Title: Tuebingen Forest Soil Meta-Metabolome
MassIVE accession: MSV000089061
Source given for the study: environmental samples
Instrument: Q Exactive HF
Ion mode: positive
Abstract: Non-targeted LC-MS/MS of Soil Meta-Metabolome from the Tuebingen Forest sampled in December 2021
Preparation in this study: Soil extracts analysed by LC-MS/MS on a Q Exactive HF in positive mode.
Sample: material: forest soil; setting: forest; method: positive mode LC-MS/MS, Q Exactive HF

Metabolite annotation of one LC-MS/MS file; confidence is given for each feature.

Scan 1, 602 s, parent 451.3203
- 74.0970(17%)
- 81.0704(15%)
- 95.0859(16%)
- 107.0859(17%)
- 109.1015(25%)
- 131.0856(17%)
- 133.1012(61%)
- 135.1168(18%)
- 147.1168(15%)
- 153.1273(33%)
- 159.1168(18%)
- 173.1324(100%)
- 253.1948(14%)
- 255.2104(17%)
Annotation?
The ion is C30H43O3+.
Fragment ions: 255.2104 C19H27+ (loss of C11H16O3); 253.1948 C19H25+ (loss of C11H18O3); 153.1273 C10H17O+; 109.1015 C8H13+; 107.0859 C8H11+; 95.0859 C7H11+; 81.0704 C6H9+

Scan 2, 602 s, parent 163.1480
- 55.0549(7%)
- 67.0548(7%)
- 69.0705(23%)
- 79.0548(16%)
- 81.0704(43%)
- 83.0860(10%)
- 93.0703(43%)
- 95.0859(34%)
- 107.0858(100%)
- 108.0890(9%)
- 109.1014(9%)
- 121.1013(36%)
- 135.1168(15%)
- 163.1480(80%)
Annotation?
The ion is C12H19+.
Fragment ions: 163.1480 precursor; 109.1014 C8H13+ (loss of C4H6); 107.0858 C8H11+ (loss of C4H8); 95.0859 C7H11+ (loss of C5H8); 93.0703 C7H9+ (loss of C5H10); 83.0860 C6H11+ (loss of C6H8); 81.0704 C6H9+ (loss of C6H10); 79.0548 C6H7+ (loss of C6H12); 69.0705 C5H9+ (loss of C7H10); 67.0548 C5H7+ (loss of C7H12); 55.0549 C4H7+ (loss of C8H12)

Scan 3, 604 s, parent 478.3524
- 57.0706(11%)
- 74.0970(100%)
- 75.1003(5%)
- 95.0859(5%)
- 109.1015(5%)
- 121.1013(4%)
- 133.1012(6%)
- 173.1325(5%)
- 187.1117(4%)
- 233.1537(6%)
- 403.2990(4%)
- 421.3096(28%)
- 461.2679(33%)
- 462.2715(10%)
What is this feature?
The ion is C28H48NO5+.
Fragment ions: 233.1537 C15H21O2+; 187.1117 C13H15O+; 109.1015 C8H13+; 95.0859 C7H11+; 57.0706 C4H9+

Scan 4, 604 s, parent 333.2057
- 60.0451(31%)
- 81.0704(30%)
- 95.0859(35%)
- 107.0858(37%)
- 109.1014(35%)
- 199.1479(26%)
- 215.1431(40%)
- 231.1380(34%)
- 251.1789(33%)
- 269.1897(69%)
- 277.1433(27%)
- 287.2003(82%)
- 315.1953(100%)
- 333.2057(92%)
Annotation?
C20H29O4+; most likely C20H28O4 as [M+H]+. No structure assigned.
Fragment ions: 333.2057 precursor; 315.1953 C20H27O3+ (loss of H2O); 287.2003 C19H27O2+ (loss of CH2O2); 277.1433 C16H21O4+ (loss of C4H8); 269.1897 C19H25O+ (loss of CH2O2 + H2O); 251.1789 C19H23+ (loss of CH6O4); 231.1380 C15H19O2+ (loss of C5H10O2); 215.1431 C15H19O+ (loss of C5H10O3); 199.1479 C15H19+ (loss of C5H10O4); 109.1014 C8H13+; 107.0858 C8H11+; 95.0859 C7H11+; 81.0704 C6H9+

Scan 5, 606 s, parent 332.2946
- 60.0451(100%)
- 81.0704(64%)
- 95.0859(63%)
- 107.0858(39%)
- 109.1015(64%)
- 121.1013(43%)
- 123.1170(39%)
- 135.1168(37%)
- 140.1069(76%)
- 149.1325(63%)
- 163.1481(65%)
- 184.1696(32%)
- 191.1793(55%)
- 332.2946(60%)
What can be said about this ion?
The ion is C22H38NO+.
Fragment ions: 332.2946 precursor; 191.1793 C14H23+ (loss of C8H15NO); 184.1696 C11H22NO+ (loss of C11H16); 163.1481 C12H19+ (loss of C10H19NO); 149.1325 C11H17+ (loss of C11H21NO); 140.1069 C8H14NO+ (loss of C14H24); 109.1015 C8H13+; 107.0858 C8H11+; 95.0859 C7H11+; 81.0704 C6H9+; 60.0451 C2H6NO+

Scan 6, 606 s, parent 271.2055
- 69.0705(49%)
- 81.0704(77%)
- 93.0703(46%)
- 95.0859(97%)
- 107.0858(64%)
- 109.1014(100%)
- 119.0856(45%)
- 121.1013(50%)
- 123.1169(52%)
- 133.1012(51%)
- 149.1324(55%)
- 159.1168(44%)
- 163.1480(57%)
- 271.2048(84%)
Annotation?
The ion is C19H27O+.
Fragment ions: 271.2048 precursor; 163.1480 C12H19+ (loss of C7H8O); 149.1324 C11H17+ (loss of C8H10O); 119.0856 C9H11+ (loss of C10H16O); 109.1014 C8H13+ (loss of C11H14O); 107.0858 C8H11+ (loss of C11H16O); 95.0859 C7H11+ (loss of C12H16O); 93.0703 C7H9+ (loss of C12H18O); 81.0704 C6H9+ (loss of C13H18O); 69.0705 C5H9+

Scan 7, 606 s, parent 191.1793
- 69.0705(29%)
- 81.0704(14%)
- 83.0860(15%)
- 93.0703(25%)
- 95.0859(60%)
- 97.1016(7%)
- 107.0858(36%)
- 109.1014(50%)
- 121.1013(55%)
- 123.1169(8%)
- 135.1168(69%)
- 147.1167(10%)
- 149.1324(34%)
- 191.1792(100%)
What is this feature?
The ion is C14H23+.
Fragment ions: 191.1792 precursor; 149.1324 C11H17+ (loss of C3H6); 109.1014 C8H13+ (loss of C6H10); 107.0858 C8H11+ (loss of C6H12); 97.1016 C7H13+ (loss of C7H10); 95.0859 C7H11+ (loss of C7H12); 93.0703 C7H9+ (loss of C7H14); 83.0860 C6H11+ (loss of C8H12); 81.0704 C6H9+ (loss of C8H14); 69.0705 C5H9+ (loss of C9H14)

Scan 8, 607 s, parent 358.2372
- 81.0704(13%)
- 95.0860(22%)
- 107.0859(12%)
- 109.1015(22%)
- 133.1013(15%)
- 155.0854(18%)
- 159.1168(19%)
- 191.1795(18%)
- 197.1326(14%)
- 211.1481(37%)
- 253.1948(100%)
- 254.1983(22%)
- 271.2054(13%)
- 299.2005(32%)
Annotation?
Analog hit: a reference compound | C=CC1(C)C=C2C(O)CC3C(C)(C(=O)O)CCCC3(C)C2CC1 | [M+CH3CN+H]+ | delta -2.0157 | -H2. Ion C22H32NO3+, neutral C20H28O3. The formula is firmer than the structure.
Fragment ions: 299.2005 C20H27O2+ (loss of C2H5NO); 253.1948 C19H25+ (loss of C3H7NO3); 211.1481 C16H19+ (loss of C6H13NO3); 197.1326 C15H17+ (loss of C7H15NO3); 155.0854 C12H11+; 109.1015 C8H13+; 107.0859 C8H11+; 95.0860 C7H11+; 81.0704 C6H9+

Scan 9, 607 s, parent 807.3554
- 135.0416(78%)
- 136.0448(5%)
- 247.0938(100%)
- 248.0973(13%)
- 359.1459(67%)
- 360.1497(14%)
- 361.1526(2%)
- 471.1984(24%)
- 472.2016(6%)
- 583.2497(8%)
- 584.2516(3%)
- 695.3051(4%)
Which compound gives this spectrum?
Not annotated.

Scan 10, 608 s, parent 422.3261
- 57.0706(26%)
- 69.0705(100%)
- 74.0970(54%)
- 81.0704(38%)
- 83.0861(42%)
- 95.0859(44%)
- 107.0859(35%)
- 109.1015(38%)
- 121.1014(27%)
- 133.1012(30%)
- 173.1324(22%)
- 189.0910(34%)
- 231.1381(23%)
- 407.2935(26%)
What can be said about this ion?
The ion is C25H44NO4+.
Fragment ions: 231.1381 C15H19O2+ (loss of C10H25NO2); 189.0910 C12H13O2+; 109.1015 C8H13+; 107.0859 C8H11+; 95.0859 C7H11+; 83.0861 C6H11+; 81.0704 C6H9+; 69.0705 C5H9+; 57.0706 C4H9+

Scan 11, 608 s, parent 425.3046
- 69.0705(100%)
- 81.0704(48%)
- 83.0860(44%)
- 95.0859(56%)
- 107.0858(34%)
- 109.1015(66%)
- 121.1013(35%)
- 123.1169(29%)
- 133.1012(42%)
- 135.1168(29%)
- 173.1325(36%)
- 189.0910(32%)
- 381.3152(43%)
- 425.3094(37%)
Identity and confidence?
The ion is C28H41O3+.
Fragment ions: 425.3094 precursor; 381.3152 C27H41O+ (loss of CO2); 189.0910 C12H13O2+; 109.1015 C8H13+; 107.0858 C8H11+; 95.0859 C7H11+; 83.0860 C6H11+; 81.0704 C6H9+; 69.0705 C5H9+

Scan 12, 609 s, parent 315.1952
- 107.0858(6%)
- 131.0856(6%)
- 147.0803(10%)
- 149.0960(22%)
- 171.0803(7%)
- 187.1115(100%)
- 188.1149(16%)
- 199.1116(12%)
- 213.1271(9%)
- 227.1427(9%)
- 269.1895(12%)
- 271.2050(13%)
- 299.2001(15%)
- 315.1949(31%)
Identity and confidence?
Tentative: 1,4a-dimethyl-9-oxo-7-propan-2-yl-3,4,10,10a-tetrahydro-2H-phenanthrene-1-carboxylic acid (C20H26O3, [M+H]+), c1cc(C(C)C)cc2c1C1(C)CCCC(C)(C(=O)O)C1CC2=O, or a close isomer.
Fragment ions: 315.1949 precursor; 269.1895 C19H25O+ (loss of CH2O2); 227.1427 C16H19O+ (loss of C4H8O2); 213.1271 C15H17O+ (loss of C5H10O2); 199.1116 C14H15O+ (loss of C6H12O2); 187.1115 C13H15O+ (loss of C7H12O2); 171.0803 C12H11O+ (loss of C8H16O2); 149.0960 C10H13O+ (loss of C10H14O2); 147.0803 C10H11O+ (loss of C10H16O2); 107.0858 C8H11+

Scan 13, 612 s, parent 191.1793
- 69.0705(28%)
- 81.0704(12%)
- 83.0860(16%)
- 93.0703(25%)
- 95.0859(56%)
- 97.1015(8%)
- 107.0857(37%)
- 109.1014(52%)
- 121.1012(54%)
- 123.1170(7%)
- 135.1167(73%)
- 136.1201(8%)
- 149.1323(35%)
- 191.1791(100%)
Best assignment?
The ion is C14H23+.
Fragment ions: 191.1791 precursor; 149.1323 C11H17+ (loss of C3H6); 109.1014 C8H13+ (loss of C6H10); 107.0857 C8H11+ (loss of C6H12); 97.1015 C7H13+ (loss of C7H10); 95.0859 C7H11+ (loss of C7H12); 93.0703 C7H9+ (loss of C7H14); 83.0860 C6H11+ (loss of C8H12); 81.0704 C6H9+ (loss of C8H14); 69.0705 C5H9+ (loss of C9H14)

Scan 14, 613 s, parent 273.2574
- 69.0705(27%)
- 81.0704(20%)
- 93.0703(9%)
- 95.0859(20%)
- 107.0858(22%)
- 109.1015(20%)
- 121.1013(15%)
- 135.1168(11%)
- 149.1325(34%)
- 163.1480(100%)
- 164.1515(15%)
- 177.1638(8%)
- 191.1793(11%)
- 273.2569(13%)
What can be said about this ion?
The ion is C20H33+.
Fragment ions: 273.2569 precursor; 191.1793 C14H23+ (loss of C6H10); 177.1638 C13H21+ (loss of C7H12); 163.1480 C12H19+ (loss of C8H14); 149.1325 C11H17+ (loss of C9H16); 109.1015 C8H13+ (loss of C12H20); 107.0858 C8H11+ (loss of C12H22); 95.0859 C7H11+ (loss of C13H22); 93.0703 C7H9+ (loss of C13H24); 81.0704 C6H9+ (loss of C14H24); 69.0705 C5H9+

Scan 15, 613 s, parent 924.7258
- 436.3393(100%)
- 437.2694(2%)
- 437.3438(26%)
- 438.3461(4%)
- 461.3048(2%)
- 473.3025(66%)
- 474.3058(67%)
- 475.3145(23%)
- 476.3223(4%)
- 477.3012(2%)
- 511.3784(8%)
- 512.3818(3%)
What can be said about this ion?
No confident match or formula.

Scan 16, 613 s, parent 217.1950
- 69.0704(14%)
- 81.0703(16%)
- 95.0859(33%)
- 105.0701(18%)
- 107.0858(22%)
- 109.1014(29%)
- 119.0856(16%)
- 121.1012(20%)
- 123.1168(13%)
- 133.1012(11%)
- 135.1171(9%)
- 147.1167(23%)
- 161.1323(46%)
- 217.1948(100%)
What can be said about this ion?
The ion is C16H25+.
Fragment ions: 217.1948 precursor; 161.1323 C12H17+ (loss of C4H8); 119.0856 C9H11+ (loss of C7H14); 109.1014 C8H13+ (loss of C8H12); 107.0858 C8H11+ (loss of C8H14); 105.0701 C8H9+ (loss of C8H16); 95.0859 C7H11+ (loss of C9H14); 81.0703 C6H9+ (loss of C10H16); 69.0704 C5H9+ (loss of C11H16)

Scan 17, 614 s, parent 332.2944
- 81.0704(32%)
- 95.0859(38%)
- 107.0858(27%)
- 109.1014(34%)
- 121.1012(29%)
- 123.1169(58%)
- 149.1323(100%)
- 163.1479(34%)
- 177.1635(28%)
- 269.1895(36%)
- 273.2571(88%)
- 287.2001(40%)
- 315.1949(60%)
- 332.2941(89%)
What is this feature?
The ion is C22H38NO+.
Fragment ions: 332.2941 precursor; 273.2571 C20H33+ (loss of C2H5NO); 177.1635 C13H21+ (loss of C9H17NO); 163.1479 C12H19+ (loss of C10H19NO); 149.1323 C11H17+ (loss of C11H21NO); 109.1014 C8H13+; 107.0858 C8H11+; 95.0859 C7H11+; 81.0704 C6H9+

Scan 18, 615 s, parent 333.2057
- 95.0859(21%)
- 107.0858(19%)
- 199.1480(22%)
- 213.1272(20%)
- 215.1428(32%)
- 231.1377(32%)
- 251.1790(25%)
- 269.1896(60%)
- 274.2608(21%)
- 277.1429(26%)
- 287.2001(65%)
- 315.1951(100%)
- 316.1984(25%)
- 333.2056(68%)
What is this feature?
C20H29O4+; most likely C20H28O4 as [M+H]+. No structure assigned.
Fragment ions: 333.2056 precursor; 315.1951 C20H27O3+ (loss of H2O); 287.2001 C19H27O2+ (loss of CH2O2); 277.1429 C16H21O4+ (loss of C4H8); 269.1896 C19H25O+ (loss of CH2O2 + H2O); 251.1790 C19H23+ (loss of CH6O4); 231.1377 C15H19O2+ (loss of C5H10O2); 215.1428 C15H19O+ (loss of C5H10O3); 213.1272 C15H17O+ (loss of C5H12O3); 199.1480 C15H19+ (loss of C5H10O4); 107.0858 C8H11+; 95.0859 C7H11+
Chance of each structure for C20H28O4 [M+H]+: CC(C)(O)c1ccc2c(c1)C(O)CC1C(C)(C(=O)O)CCCC21C: 11%; pinusolidic acid, C=C1CCC2C(C)(C(=O)O)CCCC2(C)C1CCC1=CCOC1=O: 3%; none of these: 86%

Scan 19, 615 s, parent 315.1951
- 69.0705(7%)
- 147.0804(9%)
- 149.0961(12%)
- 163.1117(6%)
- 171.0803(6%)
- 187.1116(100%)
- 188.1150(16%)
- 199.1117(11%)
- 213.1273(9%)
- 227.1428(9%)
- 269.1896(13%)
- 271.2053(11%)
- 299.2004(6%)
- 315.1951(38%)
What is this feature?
C20H26O3, [M+H]+: 1,4a-dimethyl-9-oxo-7-propan-2-yl-3,4,10,10a-tetrahydro-2H-phenanthrene-1-carboxylic acid or an isomer (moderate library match). CC(C)c1ccc2c(c1)C(=O)CC1C(C)(C(=O)O)CCCC21C Possibly an in-source product of 18.
Fragment ions: 315.1951 precursor; 271.2053 C19H27O+ (loss of CO2); 269.1896 C19H25O+ (loss of CH2O2); 227.1428 C16H19O+ (loss of C4H8O2); 213.1273 C15H17O+ (loss of C5H10O2); 199.1117 C14H15O+ (loss of C6H12O2); 187.1116 C13H15O+ (loss of C7H12O2); 171.0803 C12H11O+ (loss of C8H16O2); 163.1117 C11H15O+ (loss of C9H12O2); 149.0961 C10H13O+ (loss of C10H14O2); 147.0804 C10H11O+ (loss of C10H16O2); 69.0705 C5H9+

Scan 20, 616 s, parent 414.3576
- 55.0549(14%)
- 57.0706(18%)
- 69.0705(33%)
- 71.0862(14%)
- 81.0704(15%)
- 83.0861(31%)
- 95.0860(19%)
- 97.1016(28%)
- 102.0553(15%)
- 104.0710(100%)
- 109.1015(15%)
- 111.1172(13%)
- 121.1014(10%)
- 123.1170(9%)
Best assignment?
The ion is C24H48NO4+.
Fragment ions: 111.1172 C8H15+; 109.1015 C8H13+; 104.0710 C4H10NO2+; 102.0553 C4H8NO2+; 97.1016 C7H13+; 95.0860 C7H11+; 83.0861 C6H11+; 81.0704 C6H9+; 71.0862 C5H11+; 69.0705 C5H9+; 57.0706 C4H9+; 55.0549 C4H7+
